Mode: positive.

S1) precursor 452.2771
strong (>30%): 311.257 [C19H35O3+ (loss of C2H8NO4P)]
medium (5-30%): 57.070 [C4H9+] 62.060 [C2H8NO+] 81.070 [C6H9+] 83.086 [C6H11+] 89.060 [C4H9O2+] 155.070 [C8H11O3+] 163.132 [C8H19O3+] 312.263
weak (<5%): 214.083 280.263 [C18H34NO+ (loss of C3H9O6P)] 424.979
Fragments are those of a lysophosphatidylethanolamine. Mass fits LPE 16:1, C21H42NO7P, as [M+H]+. tR 5.8 min.

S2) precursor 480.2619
strong (>30%): 89.060 [C4H9O2+] 121.065 [C8H9O+] 271.154 [C14H23O5+]
medium (5-30%): 57.070 [C4H9+] 133.086 [C6H13O3+] 165.091 [C10H13O2+] 209.118 [C12H17O3+] 272.157 383.279 [C22H39O5+ (loss of H3NO3S)]
weak (<5%): 177.112 [C8H17O4+]
Likely formula C22H38O8S ([M+NH4]+, ion C22H42NO8S+). Estimated probability 0.99. tR 5.8 min.
Structure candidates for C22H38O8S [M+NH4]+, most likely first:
- CC(C)(C)CC(C)(C)c1ccc(OCCOCCOCCOCCOS(=O)(=O)O)cc1 (in silico): 0.22
- other: 0.78

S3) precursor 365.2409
strong (>30%): 276.193 [C15H27NNaO2+ (loss of C3H7NO2)] 365.241 [precursor]
medium (5-30%): 277.196 294.203 [C15H29NNaO3+ (loss of C3H5NO)]
weak (<5%): 112.037 [C3H7NNaO2+]
Likely formula C18H34N2O4 ([M+Na]+, ion C18H34N2NaO4+). Class: Carboxylic acids and derivatives. Estimated probability 0.96. tR 5.8 min.
Structure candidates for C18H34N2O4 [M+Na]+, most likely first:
- CCCCCCCCCCCC(=O)N(C)CC(=O)NC(C)C(=O)O (in silico): 0.16
- other: 0.84

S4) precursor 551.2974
strong (>30%): 57.070 [C4H9+] 121.065 [C8H9O+] 125.000 [C2H6O4P+] 165.091 [C10H13O2+] 169.026 [C4H10O5P+] 439.173 [C18H32O10P+ (loss of C8H16)]
medium (5-30%): 89.060 [C4H9O2+] 133.086 [C6H13O3+] 147.081 [C10H11O+] 213.052 [C6H14O6P+] 233.190 [C16H25O+] 257.078 [C8H18O7P+] 277.216 [C18H29O2+] 551.298 [precursor]
Likely formula C26H47O10P ([M+H]+, ion C26H48O10P+). Estimated probability 0.94. tR 5.7 min.
Structure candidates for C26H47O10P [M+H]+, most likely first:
- CC(C)(C)CC(C)(C)c1ccc(OCCOCCOCCOCCOCCOCCOP(=O)(O)O)cc1 (in silico): 0.15
- other: 0.85

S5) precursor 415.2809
strong (>30%): 415.281 [precursor]
medium (5-30%): 119.086 [C9H11+] 357.279 [C24H37O2+ (loss of H3NaO2)]
weak (<5%): 95.086 107.085 [C8H11+] 109.102 121.101 [C9H13+] 133.065 [C9H9O+] 135.080 [C9H11O+] 135.117 [C10H15+] 261.185 [C17H25O2+ (loss of C7H15NaO2)] 337.251 355.262 356.267
Formula C24H40O4, ion [M+Na]+. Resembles Deoxycholic acid (CC(CCC(=O)O)C1CCC2C3CCC4CC(O)CCC4(C)C3CC(O)C12C) but not peak for peak; possibly an isomer. The spectrum does not separate it from ChenoDeoxyCholic acid (CC(CCC(=O)O)C1CCC2C3C(O)CC4CC(O)CCC4(C)C3CCC12C). tR 5.7 min.

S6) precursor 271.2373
strong (>30%): 254.211 [C15H28NO2+ (loss of NH3)]
medium (5-30%): 57.070 [C4H9+] 89.071 [C3H9N2O+ (loss of C12H22O)] 95.085 [C7H11+ (loss of C8H20N2O2)] 183.174 [C12H23O+ (loss of C3H8N2O)] 255.214
weak (<5%): 71.086 [C5H11+] 109.101 [C8H13+ (loss of C7H18N2O2)]
Likely formula C15H30N2O2 ([M+H]+, ion C15H31N2O2+). Estimated probability 0.97. tR 5.7 min.
Structure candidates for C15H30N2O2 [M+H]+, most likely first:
- N-(2-amino-2-oxoethyl)-N-methyldodecanamide, CCCCCCCCCCCC(=O)N(C)CC(N)=O: 0.30
- other: 0.70

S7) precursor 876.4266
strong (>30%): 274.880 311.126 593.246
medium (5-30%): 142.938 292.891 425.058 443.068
No confident match or formula. tR 5.7 min.

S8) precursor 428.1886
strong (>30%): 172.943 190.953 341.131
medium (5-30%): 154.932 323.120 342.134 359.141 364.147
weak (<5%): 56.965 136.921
Unassigned. tR 5.6 min.

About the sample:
Organism: Homo sapiens
Acquired on: Q Exactive
Method: C18 RP UHPLC positive, Q Exactive
Material: stool
Treatment: stored in buffer
Title: Neurogerm Core buffer-stored samples.
